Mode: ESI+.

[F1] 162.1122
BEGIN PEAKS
	59.0495; 12
	60.0811; 130 [C3H10N+]
	61.0287; 12
	84.0444; 13
	85.0284; 29 [C4H5O2+]
	100.0242; 45
	102.0912; 47 [C5H12NO+]
	103.0388; 137 [C4H7O3+]
	118.0347; 13
	162.1122; 1000 [C7H16NO3+ precursor]
END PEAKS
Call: Tentative: Carnitine (C7H15NO3, [M+H]+), C[N+](C)(C)CC(O)CC(=O)[O-], or a close isomer. Retention time: 20 s.

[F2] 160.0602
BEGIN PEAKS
	60.0811; 55 [C3H10N+]
	68.0497; 155 [C4H6N+]
	101.0596; 114 [C5H9O2+]
	114.0548; 1000 [C5H8NO2+]
	160.0604; 156 [C6H10NO4+ precursor]
END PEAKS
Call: C6H10NO4+; most likely C6H9NO4 as [M+H]+. No structure assigned. Retention time: 22 s.
Candidates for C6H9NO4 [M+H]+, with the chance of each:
O=C(O)C1CCC(C(=O)O)N1, p=0.35
CC1(C(=O)O)CC(C(=O)O)N1 (in silico), p=0.07
none of these, p=0.58

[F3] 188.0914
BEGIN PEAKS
	58.0655; 19 [C3H8N+]
	82.0652; 63 [C5H8N+]
	102.0548; 35 [C4H8NO2+]
	126.0547; 30 [C6H8NO2+]
	128.1071; 17
	142.0861; 300 [C7H12NO2+]
	170.0807; 29 [C8H12NO3+]
	188.0916; 1000 [C8H14NO4+ precursor]
END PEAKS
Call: C8H14NO4+; most likely C8H13NO4 as [M+H]+. No structure assigned. Likely class: Carboxylic acids and derivatives. Retention time: 22 s.
Candidates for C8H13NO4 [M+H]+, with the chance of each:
6-(carboxymethyl)piperidine-2-carboxylic acid, O=C(O)CC1CCCC(C(=O)O)N1, p=0.31
1-(2-carboxyethyl)pyrrolidine-2-carboxylic acid, O=C(O)CCN1CCCC1C(=O)O, p=0.23
none of these, p=0.46

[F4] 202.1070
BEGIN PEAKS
	58.0655; 42 [C3H8N+]
	60.0811; 282 [C3H10N+]
	62.0604; 67 [C2H8NO+]
	97.0283; 278 [C5H5O2+]
	102.0912; 227 [C5H12NO+]
	142.1222; 31
	143.0337; 255 [C6H7O4+]
	160.1079; 53
	187.0490; 28
	202.1072; 1000 [C9H16NO4+ precursor]
END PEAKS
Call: Composition C9H16NO4+; not identified further. Retention time: 23 s.

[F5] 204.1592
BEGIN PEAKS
	60.0811; 141 [C3H10N+]
	67.0545; 261 [C5H7+]
	71.0493; 286 [C4H7O+]
	81.0699; 134 [C6H9+]
	95.0490; 118 [C6H7O+]
	99.0802; 60 [C6H11O+]
	113.0595; 618
	127.0752; 77 [C7H11O2+]
	145.0857; 649 [C7H13O3+]
	204.1590; 1000 [C10H22NO3+ precursor]
END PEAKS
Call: Composition C10H22NO3+; not identified further. Retention time: 24 s.

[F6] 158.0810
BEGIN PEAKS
	80.0495; 580 [C5H6N+]
	96.0443; 1000 [C5H6NO+]
	140.0703; 528 [C7H10NO2+]
	158.0811; 254 [C7H12NO3+ precursor]
END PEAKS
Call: Composition C7H12NO3+; not identified further. Retention time: 26 s.

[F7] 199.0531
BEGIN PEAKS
	72.0810; 34
	110.0837; 17
	112.0214; 71 [C5H6NS+]
	139.0864; 21 [C7H11N2O+]
	153.0479; 78 [C7H9N2S+]
	155.0635; 90 [C7H11N2S+]
	171.0587; 18 [C7H11N2OS+]
	180.9821; 18
	181.0427; 318 [C8H9N2OS+]
	199.0532; 1000 [C8H11N2O2S+ precursor]
END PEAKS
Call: Composition C8H11N2O2S+; not identified further. Retention time: 27 s.
Candidates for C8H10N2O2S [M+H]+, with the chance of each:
2-(2,6-dimethylpyrimidin-4-yl)sulfanylacetic acid, Cc1cc(SCC(=O)O)nc(C)n1, p=0.15
2-(4,6-dimethylpyrimidin-2-yl)sulfanylacetic acid, Cc1cc(C)nc(SCC(=O)O)n1, p=0.07
none of these, p=0.78

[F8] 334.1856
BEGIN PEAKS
	60.0811; 152 [C3H10N+]
	71.0493; 86 [C4H7O+]
	85.0284; 1000 [C4H5O2+]
	99.0439; 525 [C5H7O2+]
	103.0388; 41 [C4H7O3+]
	144.1017; 50 [C7H14NO2+]
	173.0806; 668 [C8H13O4+]
	201.0754; 104 [C9H13O5+]
	275.1121; 81 [C12H19O7+]
	334.1855; 848 [C15H28NO7+ precursor]
END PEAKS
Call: C15H28NO7+; most likely C15H27NO7 as [M+H]+. No structure assigned. Retention time: 31 s.

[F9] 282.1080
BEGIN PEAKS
	57.0451; 134 [C2H5N2+]
	74.0714; 335
	100.0504; 248 [C3H6N3O+]
	102.0660; 136 [C3H8N3O+]
	114.0661; 248 [C4H8N3O+]
	149.0232; 269 [C8H5O3+]
	163.0388; 155 [C9H7O3+]
	246.0871; 607 [C12H12N3O3+]
	264.0978; 468 [C12H14N3O4+]
	282.1082; 1000 [C12H16N3O5+ precursor]
END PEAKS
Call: C12H16N3O5+; most likely C12H15N3O5 as [M+H]+. No structure assigned. Retention time: 32 s.

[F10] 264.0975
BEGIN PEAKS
	110.0712; 1000 [C5H8N3+]
	111.0789; 140
	184.0118; 107
	206.0923; 65 [C10H12N3O2+]
	246.0870; 208 [C12H12N3O3+]
	264.0975; 742 [C12H14N3O4+ precursor]
END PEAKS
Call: Composition C12H14N3O4+; not identified further. This ion alone may not settle the call. Retention time: 32 s.

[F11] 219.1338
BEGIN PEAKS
	60.0447; 1000 [C2H6NO+]
	86.0964; 618 [C5H12N+]
	87.0553; 54 [C3H7N2O+]
	128.1068; 41 [C7H14NO+]
	132.1017; 816 [C6H14NO2+]
	154.0557; 56
	173.1282; 469 [C8H17N2O2+]
	201.1227; 70 [C9H17N2O3+]
	219.1337; 123 [C9H19N2O4+ precursor]
END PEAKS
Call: Serylleucine, C9H18N2O4, [M+H]+, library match (level 2). SMILES C(=O)(O)C(CC(C)C)NC(=O)C(N)CO Isomers are not excluded. Retention time: 35 s.

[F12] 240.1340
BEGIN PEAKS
	72.0558; 57
	86.0712; 160 [C3H8N3+]
	131.0489; 83 [C9H7O+]
	137.0595; 755 [C8H9O2+]
	163.0753; 71 [C10H11O2+]
	198.1120; 42 [C10H16NO3+]
	222.1234; 78 [C11H16N3O2+]
	240.1342; 1000 [C11H18N3O3+ precursor]
END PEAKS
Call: C11H18N3O3+; most likely C11H17N3O3 as [M+H]+. No structure assigned. Retention time: 37 s.
Candidates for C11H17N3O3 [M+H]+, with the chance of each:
COc1cc(CC(O)CN=C(N)N)ccc1O (in silico), p=0.15
none of these, p=0.85

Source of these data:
Source given for the study: environmental samples
MS platform: Q Exactive
Sample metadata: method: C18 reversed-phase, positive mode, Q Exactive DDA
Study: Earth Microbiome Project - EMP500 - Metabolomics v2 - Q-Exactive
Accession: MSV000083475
